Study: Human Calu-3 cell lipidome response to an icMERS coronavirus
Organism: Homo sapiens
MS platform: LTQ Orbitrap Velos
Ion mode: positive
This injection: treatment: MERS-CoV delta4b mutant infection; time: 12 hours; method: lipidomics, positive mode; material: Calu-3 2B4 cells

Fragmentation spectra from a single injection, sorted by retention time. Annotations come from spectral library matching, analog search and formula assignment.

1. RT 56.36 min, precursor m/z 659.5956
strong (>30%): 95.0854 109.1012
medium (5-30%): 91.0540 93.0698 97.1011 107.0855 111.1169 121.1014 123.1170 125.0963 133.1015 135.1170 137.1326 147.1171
Likely formula C43H80O5 ([M+H-H2O]+, ion C43H79O4+). Likely class: Glycerolipids. (p = 0.93).
Annotated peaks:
  91.0540 = C7H7+
  93.0698 = C7H9+
  95.0854 = C7H11+
  97.1011 = C7H13+
  107.0855 = C8H11+
  109.1012 = C8H13+
  111.1169 = C8H15+
  121.1014 = C9H13+
  123.1170 = C9H15+
  125.0963 = C8H13O+
  133.1015 = C10H13+
  135.1170 = C10H15+
  137.1326 = C10H17+
  147.1171 = C11H15+

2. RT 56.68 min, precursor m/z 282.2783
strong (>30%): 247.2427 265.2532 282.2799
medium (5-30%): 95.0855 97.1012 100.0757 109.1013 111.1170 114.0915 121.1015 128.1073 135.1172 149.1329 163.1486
C18H35NO, seen as [M+H]+: FA 18:1 amide. Class: fatty acid amide.
Annotated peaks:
  95.0855 = C7H11+
  97.1012 = C7H13+
  100.0757 = C5H10NO+
  109.1013 = C8H13+
  111.1170 = C8H15+
  114.0915 = C6H12NO+
  121.1015 = C9H13+
  128.1073 = C7H14NO+
  135.1172 = C10H15+
  149.1329 = C11H17+
  247.2427 = C18H31+
  265.2532 = C18H33O+
  282.2799 = precursor

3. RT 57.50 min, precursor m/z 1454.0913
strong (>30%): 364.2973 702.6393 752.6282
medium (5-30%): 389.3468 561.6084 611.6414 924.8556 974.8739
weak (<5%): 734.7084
Unknown.

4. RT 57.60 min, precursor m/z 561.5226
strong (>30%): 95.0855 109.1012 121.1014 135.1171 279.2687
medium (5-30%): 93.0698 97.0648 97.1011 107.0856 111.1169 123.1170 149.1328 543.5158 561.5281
Likely formula C37H68O3 ([M+H]+, ion C37H69O3+). (p = 0.82).
Annotated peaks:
  93.0698 = C7H9+
  95.0855 = C7H11+
  97.0648 = C6H9O+
  97.1011 = C7H13+
  107.0856 = C8H11+
  109.1012 = C8H13+
  111.1169 = C8H15+
  121.1014 = C9H13+
  123.1170 = C9H15+
  135.1171 = C10H15+
  149.1328 = C11H17+
  279.2687 = C19H35O+
  543.5158 = C37H67O2+
  561.5281 = precursor

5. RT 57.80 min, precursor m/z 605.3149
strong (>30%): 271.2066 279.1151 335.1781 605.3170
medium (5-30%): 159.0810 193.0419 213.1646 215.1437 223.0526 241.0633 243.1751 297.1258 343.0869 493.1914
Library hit: Bis (2,4-di-tert-butylphenyl) pentaerythritol diphosphite; C33H50O6P2; [M+H]+; CC(C)(C)c1ccc(OP2OCC3(CO2)COP(Oc2ccc(C(C)(C)C)cc2C(C)(C)C)OC3)c(C(C)(C)C)c1.
Annotated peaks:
  159.0810 = C11H11O+
  213.1646 = C16H21+
  215.1437 = C15H19O+
  223.0526 = C11H12O3P+
  243.1751 = C17H23O+
  271.2066 = C19H27O+
  279.1151 = C15H20O3P+
  335.1781 = C19H28O3P+
  605.3170 = precursor
